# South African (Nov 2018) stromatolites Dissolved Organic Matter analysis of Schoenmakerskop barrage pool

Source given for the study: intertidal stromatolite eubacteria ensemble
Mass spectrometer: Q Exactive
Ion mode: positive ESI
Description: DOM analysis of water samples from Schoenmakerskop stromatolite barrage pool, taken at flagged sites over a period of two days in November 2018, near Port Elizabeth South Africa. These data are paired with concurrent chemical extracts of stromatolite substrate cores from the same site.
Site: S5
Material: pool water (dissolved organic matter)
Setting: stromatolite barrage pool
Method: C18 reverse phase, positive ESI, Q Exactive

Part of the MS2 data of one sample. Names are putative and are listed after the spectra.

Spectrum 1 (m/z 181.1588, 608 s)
(81.0701 4.73) <C6H9+ (C6H12O lost)>, (83.0493 5.30) <C5H7O+ (C7H14 lost)>, (93.0700 5.97) <C7H9+ (C5H12O lost)>, (95.0855 3.09) <C7H11+ (C5H10O lost)>, (97.0648 13.61) <C6H9O+ (C6H12 lost)>, (107.0856 5.34) <C8H11+ (C4H10O lost)>, (111.0805 11.80) <C7H11O+ (C5H10 lost)>, (121.1012 2.53), (125.0962 9.16) <C8H13O+ (C4H8 lost)>, (181.1587 100.00) <C12H21O+ precursor>
Spectrum 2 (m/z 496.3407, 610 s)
(81.0701 4.71) <C6H9+>, (86.0965 13.81) <C5H12N+>, (95.0856 6.05) <C7H11+>, (104.1070 49.10) <C5H14NO+>, (109.1012 4.68) <C8H13+>, (124.9998 5.91) <C2H6O4P+>, (184.0734 100.00) <C5H15NO4P+>, (236.1494 7.88), (478.3357 4.88), (496.3468 14.78)
Spectrum 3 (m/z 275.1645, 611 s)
(105.0699 42.77) <C8H9+ (C9H14O3 lost)>, (119.0856 59.73) <C9H11+ (C8H12O3 lost)>, (121.1012 40.04), (133.1013 43.74), (147.1169 60.54) <C11H15+ (C6H8O3 lost)>, (159.1169 38.71) <C12H15+ (C5H8O3 lost)>, (189.1274 72.29) <C13H17O+ (C4H6O2 lost)>, (217.1589 52.38) <C15H21O+ (C2H2O2 lost)>, (257.1900 62.40), (275.1644 100.00) <C17H23O3+ precursor>
Spectrum 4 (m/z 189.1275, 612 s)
(119.0855 23.13) <C9H11+ (C4H6O lost)>, (133.1011 1.22), (145.1012 1.88) <C11H13+ (C2H4O lost)>, (147.1168 3.53) <C11H15+ (C2H2O lost)>, (156.0934 5.26) <C12H12+•>, (159.1170 1.05) <C12H15+ (CH2O lost)>, (161.1326 1.32) <C12H17+ (CO lost)>, (171.1169 16.10) <C13H15+ (H2O lost)>, (189.1273 100.00) <C13H17O+ precursor>
Spectrum 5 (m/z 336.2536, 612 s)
(81.0701 13.27) <C6H9+>, (95.0856 18.41) <C7H11+>, (107.0855 14.23) <C8H11+>, (109.1013 15.67) <C8H13+>, (119.0856 14.84) <C9H11+>, (280.1909 48.12) <C16H26NO3+ (C4H8 lost)>, (283.2059 14.26) <C20H27O+ (2 H2O + NH3 lost)>, (301.2162 100.00) <C20H29O2+ (H2O + NH3 lost)>, (319.2263 33.98) <C20H31O3+ (NH3 lost)>, (336.2551 39.01) <C20H34NO3+ precursor>
Spectrum 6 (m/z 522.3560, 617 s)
(86.0965 9.30) <C5H12N+>, (124.9999 4.80) <C2H6O4P+>, (184.0734 100.00) <C5H15NO4P+>, (236.1494 27.05), (504.3684 7.78)
Spectrum 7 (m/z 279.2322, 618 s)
(81.0701 37.38) <C6H9+ (C12H22O2 lost)>, (95.0856 38.31) <C7H11+ (C11H20O2 lost)>, (107.0856 24.32) <C8H11+ (C10H20O2 lost)>, (109.1013 24.82) <C8H13+ (C10H18O2 lost)>, (121.1012 28.88), (135.1168 31.49) <C10H15+ (C8H16O2 lost)>, (173.1327 17.31), (191.1431 44.12) <C13H19O+ (C5H12O lost)>, (261.2215 100.00) <C18H29O+ (H2O lost)>, (279.2320 31.18) <C18H31O2+ precursor>
Spectrum 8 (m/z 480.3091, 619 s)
(81.0701 8.01) <C6H9+>, (83.0857 6.71) <C6H11+>, (95.0855 10.32) <C7H11+>, (107.0855 5.24) <C8H11+>, (109.1013 6.68) <C8H13+>, (121.1013 7.24), (135.1169 5.94) <C10H15+>, (155.0104 6.51) <C3H8O5P+>, (308.2948 10.25) <C20H38NO+ (C3H9O6P lost)>, (339.2896 100.00) <C21H39O3+ (C2H8NO4P lost)>

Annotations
1 (181.1588): The ion is C12H21O+.
2 (496.3407): [M+H]+ of LPC 16:0, C24H50NO7P (rule-based lipid annotation).
3 (275.1645): The ion is C17H23O3+. Estimated probability 0.99.
4 (189.1275): The ion is C13H17O+.
5 (336.2536): The ion is C20H34NO3+. Estimated probability 1.00.
6 (522.3560): The ion is C26H53NO7P+. Class: Glycerophospholipids. Estimated probability 1.00.
7 (279.2322): The ion is C18H31O2+.
8 (480.3091): Level 3: LPE 18:1 | C23H46NO7P | [M+H]+.
